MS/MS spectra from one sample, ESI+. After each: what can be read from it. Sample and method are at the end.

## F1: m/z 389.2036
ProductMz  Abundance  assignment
84.0446  27  C4H6NO+
84.0811  5  C5H10N+
86.0966  38  C5H12N+
90.0554  4  C3H8NO2+
101.0710  11  C4H9N2O+
102.0552  27  C4H8NO2+
110.0714  2
129.1025  3
130.0502  61  C5H8NO3+
141.0661  3
143.1182  6  C7H15N2O+
147.0767  100  C5H11N2O3+
155.0819  17  C7H11N2O2+
171.1130  3
173.0924  50  C7H13N2O3+
173.1291  6  C8H17N2O2+
183.1133  5  C9H15N2O2+
189.1236  57  C8H17N2O3+
197.1285  17  C10H17N2O2+
201.0872  78  C8H13N2O4+
201.1239  3
215.1395  28  C10H19N2O3+
225.1235  5  C11H17N2O3+
243.1343  9  C11H19N2O4+
258.1090  3
260.1591  3
300.1555  13  C13H22N3O5+
371.1905  3
Interpretation: C16H29N4O7+; most likely C16H28N4O7 as [M+H]+. No structure assigned. Likely class: Polypeptides. (p = 0.99). Retention 46 s.

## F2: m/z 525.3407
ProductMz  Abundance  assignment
84.0809  6  C5H10N+
86.0965  5  C5H12N+
98.0603  4  C5H8NO+
126.0551  7  C6H8NO2+
129.1025  10  C6H13N2O+
130.0864  6  C6H12NO2+
147.1130  13  C6H15N2O2+
157.1342  9  C8H17N2O+
167.1185  2
185.1291  2
211.9002  2
213.1244  6  C10H17N2O3+
226.1555  9  C11H20N3O2+
230.1151  2
244.1659  45  C11H22N3O3+
323.2100  6
341.2189  100  C16H29N4O4+
525.3409  20  precursor
Interpretation: C25H45N6O6+; most likely C25H44N6O6 as [M+H]+. No structure assigned. (p = 0.99). Retention 43 s.
Chance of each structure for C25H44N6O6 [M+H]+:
  CCC(C)C(NC(=O)C(C)N)C(=O)N1CCCC1C(=O)N1CCCC1C(=O)NC(CCCCN)C(=O)O (in silico), p=15%
  CC(C)CC(NC(=O)C(C)N)C(=O)N1CCCC1C(=O)N1CCCC1C(=O)NC(CCCCN)C(=O)O (in silico), p=9%
  something else, p=76%

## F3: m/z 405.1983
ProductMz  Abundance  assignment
84.0448  12  C4H6NO+
86.0966  100  C5H12N+
102.0550  10  C4H8NO2+
129.1024  8  C6H13N2O+
130.0503  12  C5H8NO3+
143.1181  9  C7H15N2O+
145.0610  14  C5H9N2O3+
148.0607  54  C5H10NO4+
159.0768  12  C6H11N2O3+
171.0765  13  C7H11N2O3+
171.1134  27  C8H15N2O2+
177.0868  12  C6H13N2O4+
183.1133  8  C9H15N2O2+
187.0719  14  C7H11N2O4+
189.0875  19  C7H13N2O4+
189.1240  15  C8H17N2O3+
199.0712  12  C8H11N2O4+
201.1240  8  C9H17N2O3+
217.0824  79  C8H13N2O5+
229.1184  8  C10H17N2O4+
231.0991  7
235.0927  49  C8H15N2O6+
256.0936  7  C10H14N3O5+
258.1444  13  C11H20N3O4+
274.1041  36  C10H16N3O6+
292.1139  20  C10H18N3O7+
387.1897  26  C16H27N4O7+
405.1967  14  precursor
Interpretation: C16H29N4O8+; most likely C16H28N4O8 as [M+H]+. No structure assigned. (p = 1.00). Retention 44 s.
Chance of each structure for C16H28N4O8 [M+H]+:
  CC(C)CC(N)C(=O)NCC(=O)NC(CO)C(=O)NC(CCC(=O)O)C(=O)O, p=13%
  something else, p=87%

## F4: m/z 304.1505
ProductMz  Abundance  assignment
84.0446  16  C4H6NO+
84.0811  4
86.0966  19  C5H12N+
88.0397  4  C3H6NO2+
96.0443  9  C5H6NO+
102.0552  21  C4H8NO2+
110.0714  26  C5H8N3+
111.0749  15
114.0551  4
115.0868  10  C5H11N2O+
118.0865  51  C5H12NO2+
124.0397  16  C6H6NO2+
141.0661  100  C6H9N2O2+
142.0503  5  C6H8NO3+
143.1181  8  C7H15N2O+
159.0767  90  C6H11N2O3+
170.0450  4
171.1138  6  C8H15N2O2+
173.0918  5  C7H13N2O3+
183.1137  5  C9H15N2O2+
187.0717  77  C7H11N2O4+
187.1079  8  C8H15N2O3+
198.0759  4
215.1027  5  C9H15N2O4+
229.1194  8  C10H17N2O4+
233.1137  15  C9H17N2O5+
286.1381  7
304.1532  6  precursor
Interpretation: C12H22N3O6+; most likely C12H21N3O6 as [M+H]+. No structure assigned. (p = 0.97). Retention 44 s.

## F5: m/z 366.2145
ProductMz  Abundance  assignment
83.0608  4
84.0446  2
93.0449  3
101.0712  4  C4H9N2O+
110.0715  100  C5H8N3+
123.0555  14  C6H7N2O+
126.0661  3
140.0817  2
148.1334  5  C7H18NO2+
156.0769  4
166.0619  3
183.1495  3
190.1440  2
192.1599  3
217.1088  3
229.1551  83  C11H21N2O3+
235.1194  58  C11H15N4O2+
251.1142  12  C11H15N4O3+
251.1514  2
253.1297  4
262.1663  3
302.1978  7  C16H24N5O+
306.1550  7
312.1824  4
320.1709  20  C15H22N5O3+
330.1930  56  C17H24N5O2+
348.2036  48  C17H26N5O3+
366.2157  18  precursor
Interpretation: C17H28N5O4+; most likely C17H27N5O4 as [M+H]+. No structure assigned. (p = 0.81). Retention 44 s.

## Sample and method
Organism or sample type: Mus musculus
Mass spectrometer: Q Exactive
Sample metadata: material: feces
Project: IHCair BSH mouse fecal QE
